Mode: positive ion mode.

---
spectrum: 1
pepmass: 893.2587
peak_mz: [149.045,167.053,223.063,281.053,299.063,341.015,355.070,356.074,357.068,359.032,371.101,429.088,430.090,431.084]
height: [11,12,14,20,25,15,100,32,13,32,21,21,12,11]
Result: No annotation. It comes off at 10.6 min.

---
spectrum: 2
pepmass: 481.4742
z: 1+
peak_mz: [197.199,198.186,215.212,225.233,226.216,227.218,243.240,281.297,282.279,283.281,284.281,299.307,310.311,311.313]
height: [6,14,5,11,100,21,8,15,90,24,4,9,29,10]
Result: Ion C30H61N2O2+, likely [M+H]+ of C30H60N2O2; structure open. It comes off at 10.2 min.
Peak formulas, by exact mass: 215.212: C12H27N2O+; 225.233: C14H29N2+; 226.216: C14H28NO+; 282.279: C18H36NO+; 299.307: C18H39N2O+; 310.311: C20H40NO+
Structure candidates for C30H60N2O2 [M+H]+, most likely first: CCCCCCCCCCCCCCCC(=O)NCCNC(=O)CCCCCCCCCCC (in silico) 0.18; something else 0.82

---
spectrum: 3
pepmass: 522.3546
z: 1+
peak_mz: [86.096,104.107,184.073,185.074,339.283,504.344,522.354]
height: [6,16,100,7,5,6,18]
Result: Level 3: LPC 18:1 | C26H52NO7P | [M+H]+. It comes off at 7.0 min.
Peak formulas, by exact mass: 86.096: C5H12N+; 104.107: C5H14NO+; 184.073: C5H15NO4P+; 504.344: C26H51NO6P+; 522.354: C26H53NO7P+ precursor

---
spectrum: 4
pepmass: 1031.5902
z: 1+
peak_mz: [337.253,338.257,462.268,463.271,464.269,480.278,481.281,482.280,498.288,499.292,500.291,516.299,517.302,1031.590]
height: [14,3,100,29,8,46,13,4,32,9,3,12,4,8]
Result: Ion formula C52H91N2O14S2+; adduct and structure open. Class: Steroids and steroid derivatives. It comes off at 4.9 min.
Peak formulas, by exact mass: 464.269: C22H42NO7S+; 1031.590: C52H91N2O14S2+ precursor

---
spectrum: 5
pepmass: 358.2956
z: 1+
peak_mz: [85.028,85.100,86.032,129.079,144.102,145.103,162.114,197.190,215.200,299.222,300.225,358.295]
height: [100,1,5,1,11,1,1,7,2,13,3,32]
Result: [M+H]+ of CAR 13:0, C20H39NO4 (rule-based lipid annotation). It comes off at 6.1 min.
Peak formulas, by exact mass: 85.028: C4H5O2+; 144.102: C7H14NO2+; 197.190: C13H25O+; 299.222: C17H31O4+; 358.295: C20H40NO4+ precursor

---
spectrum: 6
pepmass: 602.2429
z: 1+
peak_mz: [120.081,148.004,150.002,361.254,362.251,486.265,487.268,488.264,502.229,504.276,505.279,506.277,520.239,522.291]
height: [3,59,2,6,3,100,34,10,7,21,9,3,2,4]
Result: [M+Na]+ of C26H45NO9S2: taurodeoxycholic acid 3-sulfate, CC(CCC(=O)NCCS(=O)(=O)O)C1CCC2C3CCC4CC(OS(=O)(=O)O)CCC4(C)C3CC(O)C12C, or an isomer much like it. It comes off at 4.8 min.
Peak formulas, by exact mass: 148.004: C2H7NNaO3S+; 361.254: C21H38NaOS+; 504.276: C26H43NNaO5S+
Structure candidates for C26H45NO9S2 [M+Na]+, most likely first: taurodeoxycholic acid 3-sulfate, CC(CCC(=O)NCCS(=O)(=O)O)C1CCC2C3CCC4CC(OS(=O)(=O)O)CCC4(C)C3CC(O)C12C 0.35; Taurochenodeoxycholic acid 3-sulfate, CC(CCC(=O)NCCS(=O)(=O)O)C1CCC2C3C(O)CC4CC(OS(=O)(=O)O)CCC4(C)C3CCC12C 0.08; Taurochenodeoxycholic acid 7-sulfate, CC(CCC(=O)NCCS(=O)(=O)O)C1CCC2C3C(OS(=O)(=O)O)CC4CC(O)CCC4(C)C3CCC12C 0.05; something else 0.52

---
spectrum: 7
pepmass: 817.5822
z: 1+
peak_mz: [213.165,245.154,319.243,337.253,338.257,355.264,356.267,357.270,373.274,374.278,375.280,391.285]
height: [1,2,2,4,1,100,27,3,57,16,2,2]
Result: Ion formula C48H81O10+; adduct and structure open. Class: Steroids and steroid derivatives. It comes off at 5.6 min.
Peak formulas, by exact mass: 337.253: C24H33O+; 355.264: C24H35O2+; 373.274: C24H37O3+

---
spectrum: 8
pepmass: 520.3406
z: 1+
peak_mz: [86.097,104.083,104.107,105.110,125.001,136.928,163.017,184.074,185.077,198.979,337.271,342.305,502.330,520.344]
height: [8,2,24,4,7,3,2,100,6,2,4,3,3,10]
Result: LPC 18:2, C26H50NO7P, [M+H]+; lysophosphatidylcholine by its class-specific fragments. It comes off at 6.7 min.
Peak formulas, by exact mass: 86.097: C5H12N+; 104.107: C5H14NO+; 125.001: C2H6O4P+; 184.074: C5H15NO4P+; 520.344: C26H51NO7P+ precursor

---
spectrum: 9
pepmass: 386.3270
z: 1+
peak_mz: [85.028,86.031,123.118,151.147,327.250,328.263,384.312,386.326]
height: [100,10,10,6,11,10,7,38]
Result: Ion formula C22H44NO4+; adduct and structure open. Class: Fatty Acyls. It comes off at 6.5 min.
Peak formulas, by exact mass: 85.028: C4H5O2+; 386.326: C22H44NO4+ precursor

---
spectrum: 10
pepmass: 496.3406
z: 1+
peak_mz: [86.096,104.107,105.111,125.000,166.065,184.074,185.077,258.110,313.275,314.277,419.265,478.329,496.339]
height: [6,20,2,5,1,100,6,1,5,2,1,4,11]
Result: lysophosphatidylcholine; LPC 16:0; C24H50NO7P; [M+H]+. It comes off at 6.8 min.
Peak formulas, by exact mass: 86.096: C5H12N+; 104.107: C5H14NO+; 125.000: C2H6O4P+; 184.074: C5H15NO4P+; 313.275: C19H37O3+; 496.339: C24H51NO7P+ precursor

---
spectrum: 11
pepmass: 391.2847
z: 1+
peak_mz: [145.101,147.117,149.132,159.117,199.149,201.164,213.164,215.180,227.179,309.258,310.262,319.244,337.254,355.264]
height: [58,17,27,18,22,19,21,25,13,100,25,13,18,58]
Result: 12-Ketolithocholic acid, C24H38O4, [M+H]+, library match (level 2). SMILES CC(CCC(=O)O)C1CCC2C3CCC4CC(O)CCC4(C)C3CC(=O)C12C. It comes off at 6.1 min.
Peak formulas, by exact mass: 145.101: C11H13+; 147.117: C11H15+; 149.132: C11H17+; 159.117: C12H15+; 199.149: C15H19+; 201.164: C15H21+; 213.164: C16H21+; 215.180: C16H23+; 227.179: C17H23+; 309.258: C23H33+; 337.254: C24H33O+; 355.264: C24H35O2+

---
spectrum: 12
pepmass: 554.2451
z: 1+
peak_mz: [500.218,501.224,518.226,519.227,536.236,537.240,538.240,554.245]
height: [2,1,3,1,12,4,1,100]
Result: Precursor ion composition C27H34FN7O3P+; no structure assigned. It comes off at 5.0 min.

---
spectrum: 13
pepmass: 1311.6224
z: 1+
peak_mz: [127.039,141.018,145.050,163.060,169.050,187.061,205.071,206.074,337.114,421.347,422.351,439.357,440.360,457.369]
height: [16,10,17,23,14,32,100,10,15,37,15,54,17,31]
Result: Ion formula C61H99O30+; adduct and structure open. Class: Organooxygen compounds. It comes off at 4.5 min.
Peak formulas, by exact mass: 127.039: C6H7O3+; 141.018: C6H5O4+; 145.050: C6H9O4+; 163.060: C6H11O5+; 169.050: C8H9O4+; 187.061: C8H11O5+; 205.071: C8H13O6+; 337.114: C13H21O10+; 421.347: C30H45O+; 439.357: C30H47O2+; 457.369: C30H49O3+

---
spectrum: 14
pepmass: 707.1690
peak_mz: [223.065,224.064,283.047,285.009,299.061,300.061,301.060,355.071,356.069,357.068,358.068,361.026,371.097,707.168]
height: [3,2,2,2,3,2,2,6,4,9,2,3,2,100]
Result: No annotation. It comes off at 9.7 min.

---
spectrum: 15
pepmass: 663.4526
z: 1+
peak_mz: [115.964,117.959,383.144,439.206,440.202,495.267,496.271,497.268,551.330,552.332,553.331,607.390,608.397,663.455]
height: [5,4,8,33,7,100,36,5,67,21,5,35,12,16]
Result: Neutral formula C42H63O4P ([M+H]+); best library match Tris(2,4-di-tert-butylphenyl)phosphate, SMILES CC(C)(C)c1ccc(OP(=O)(Oc2ccc(C(C)(C)C)cc2C(C)(C)C)Oc2ccc(C(C)(C)C)cc2C(C)(C)C)c(C(C)(C)C)c1. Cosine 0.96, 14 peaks. It comes off at 11.4 min.
Peak formulas, by exact mass: 495.267: C30H40O4P+; 551.330: C34H48O4P+; 607.390: C38H56O4P+; 608.397: C38H57O4P+•; 663.455: C42H64O4P+ precursor

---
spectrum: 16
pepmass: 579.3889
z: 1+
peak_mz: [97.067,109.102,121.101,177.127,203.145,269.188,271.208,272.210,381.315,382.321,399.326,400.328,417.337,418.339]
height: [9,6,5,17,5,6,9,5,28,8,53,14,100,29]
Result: Ion C33H55O8+, likely [M+H]+ of C33H54O8; structure open. Class: Steroids and steroid derivatives. It comes off at 6.2 min.
Peak formulas, by exact mass: 109.102: C8H13+; 121.101: C9H13+; 177.127: C12H17O+; 381.315: C27H41O+; 399.326: C27H43O2+; 417.337: C27H45O3+

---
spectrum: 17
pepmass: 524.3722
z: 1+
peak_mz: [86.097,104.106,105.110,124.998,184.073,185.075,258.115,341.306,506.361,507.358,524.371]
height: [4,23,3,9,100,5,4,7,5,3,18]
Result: [M+H]+ of LPC 18:0, C26H54NO7P (rule-based lipid annotation). It comes off at 7.4 min.
Peak formulas, by exact mass: 104.106: C5H14NO+; 184.073: C5H15NO4P+; 341.306: C21H41O3+; 506.361: C26H53NO6P+; 524.371: C26H55NO7P+ precursor

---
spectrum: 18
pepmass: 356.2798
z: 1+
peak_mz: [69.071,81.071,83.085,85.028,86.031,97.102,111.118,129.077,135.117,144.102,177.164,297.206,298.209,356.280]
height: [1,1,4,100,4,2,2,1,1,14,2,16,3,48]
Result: CAR 13:1, C20H37NO4, [M+H]+; acylcarnitine by its class-specific fragments. It comes off at 5.8 min.
Peak formulas, by exact mass: 85.028: C4H5O2+; 144.102: C7H14NO2+; 297.206: C17H29O4+; 356.280: C20H38NO4+ precursor

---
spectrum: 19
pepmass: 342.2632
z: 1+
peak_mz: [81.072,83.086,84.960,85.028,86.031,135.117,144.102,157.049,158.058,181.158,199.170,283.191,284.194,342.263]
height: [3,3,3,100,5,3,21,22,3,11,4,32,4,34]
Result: [M+H]+ of CAR 12:1, C19H35NO4 (rule-based lipid annotation). Double-bond position and branching are not determined. It comes off at 5.6 min.
Peak formulas, by exact mass: 85.028: C4H5O2+; 144.102: C7H14NO2+; 157.049: C7H9O4+; 181.158: C12H21O+; 199.170: C12H23O2+; 283.191: C16H27O4+; 342.263: C19H36NO4+ precursor

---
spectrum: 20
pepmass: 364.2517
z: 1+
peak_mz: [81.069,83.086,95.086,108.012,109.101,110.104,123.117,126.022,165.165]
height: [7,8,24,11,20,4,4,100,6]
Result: Tau-C16:0, C18H37NO4S, [M+H]+, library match (level 2). SMILES C(CCCCCCC)CCCCCCCC(=O)NCCS(=O)(=O)O Chain isomers are possible. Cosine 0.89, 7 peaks. It comes off at 7.1 min.
Peak formulas, by exact mass: 83.086: C6H11+; 95.086: C7H11+; 108.012: C2H6NO2S+; 109.101: C8H13+; 123.117: C9H15+; 126.022: C2H8NO3S+

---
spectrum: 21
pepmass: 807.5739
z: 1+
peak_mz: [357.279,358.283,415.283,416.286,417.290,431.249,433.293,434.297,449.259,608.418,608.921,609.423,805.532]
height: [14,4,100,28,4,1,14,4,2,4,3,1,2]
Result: Ion formula C48H80NaO8+; adduct and structure open. Class: Steroids and steroid derivatives. It comes off at 6.4 min.
Peak formulas, by exact mass: 357.279: C24H37O2+

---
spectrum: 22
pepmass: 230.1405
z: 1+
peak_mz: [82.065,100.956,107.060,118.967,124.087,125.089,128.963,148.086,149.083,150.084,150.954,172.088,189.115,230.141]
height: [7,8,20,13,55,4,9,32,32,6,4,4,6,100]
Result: Ion formula C12H16N5+; adduct and structure open. Class: Diazines. It comes off at 12.3 min.
Peak formulas, by exact mass: 82.065: C5H8N+; 107.060: C6H7N2+; 124.087: C6H10N3+; 148.086: C8H10N3+; 149.083: C7H9N4+; 172.088: C10H10N3+; 230.141: C12H16N5+ precursor

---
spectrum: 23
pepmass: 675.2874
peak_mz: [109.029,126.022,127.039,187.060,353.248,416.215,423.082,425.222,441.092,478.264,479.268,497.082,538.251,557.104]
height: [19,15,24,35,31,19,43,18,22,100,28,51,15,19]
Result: Unassigned. It comes off at 4.5 min.

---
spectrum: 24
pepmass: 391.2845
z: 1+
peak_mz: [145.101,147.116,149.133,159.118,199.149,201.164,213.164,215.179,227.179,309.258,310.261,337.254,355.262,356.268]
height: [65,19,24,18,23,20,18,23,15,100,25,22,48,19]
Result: [M+H]+ of 12-Ketolithocholic acid (C24H38O4); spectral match. C12CCC3CC(O)CCC3(C)C1CC(=O)C1(C)C(C(C)CCC(=O)O)CCC21 Stereochemistry is not determined. Class: Lipids and lipid-like molecules / Steroids and steroid derivatives. It comes off at 6.1 min.
Peak formulas, by exact mass: 145.101: C11H13+; 147.116: C11H15+; 149.133: C11H17+; 159.118: C12H15+; 199.149: C15H19+; 201.164: C15H21+; 213.164: C16H21+; 215.179: C16H23+; 227.179: C17H23+; 309.258: C23H33+; 337.254: C24H33O+; 355.262: C24H35O2+

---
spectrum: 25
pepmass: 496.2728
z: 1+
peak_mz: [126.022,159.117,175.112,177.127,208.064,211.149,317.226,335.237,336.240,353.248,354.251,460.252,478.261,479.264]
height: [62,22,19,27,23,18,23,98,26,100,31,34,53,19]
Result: Ion C26H42NO6S+, likely [M+H]+ of C26H41NO6S; structure open. It comes off at 4.7 min.
Peak formulas, by exact mass: 126.022: C2H8NO3S+; 159.117: C12H15+; 175.112: C12H15O+; 177.127: C12H17O+; 208.064: C7H14NO4S+; 211.149: C16H19+; 317.226: C24H29+; 335.237: C24H31O+; 353.248: C24H33O2+; 460.252: C26H38NO4S+; 478.261: C26H40NO5S+
Structure candidates for C26H41NO6S [M+H]+, most likely first: CC(CCC(=O)NCCS(=O)(=O)O)C1CCC2C3CCC4CC(=O)CCC4(C)C3=CC(O)C12C (in silico) 0.12; CC(CCC(=O)NCCS(=O)(=O)O)C1CCC2C3CC(O)C4=CC(=O)CCC4(C)C3CCC12C (in silico) 0.04; something else 0.84

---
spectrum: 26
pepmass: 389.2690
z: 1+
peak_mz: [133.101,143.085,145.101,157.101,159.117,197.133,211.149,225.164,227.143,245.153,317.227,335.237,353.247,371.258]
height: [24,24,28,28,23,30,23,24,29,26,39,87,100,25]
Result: Ion formula C24H37O4+; adduct and structure open. Class: Steroids and steroid derivatives. It comes off at 5.3 min.
Peak formulas, by exact mass: 133.101: C10H13+; 143.085: C11H11+; 145.101: C11H13+; 157.101: C12H13+; 159.117: C12H15+; 197.133: C15H17+; 211.149: C16H19+; 225.164: C17H21+; 227.143: C16H19O+; 245.153: C16H21O2+; 317.227: C24H29+; 335.237: C24H31O+; 353.247: C24H33O2+; 371.258: C24H35O3+

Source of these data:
Organism: Acinonyx jubatus
Mass spectrometer: maXis
Sample: health: healthy; method: C18 positive ESI maXis; material: feces; treatment: diet change to new meat diet
Title: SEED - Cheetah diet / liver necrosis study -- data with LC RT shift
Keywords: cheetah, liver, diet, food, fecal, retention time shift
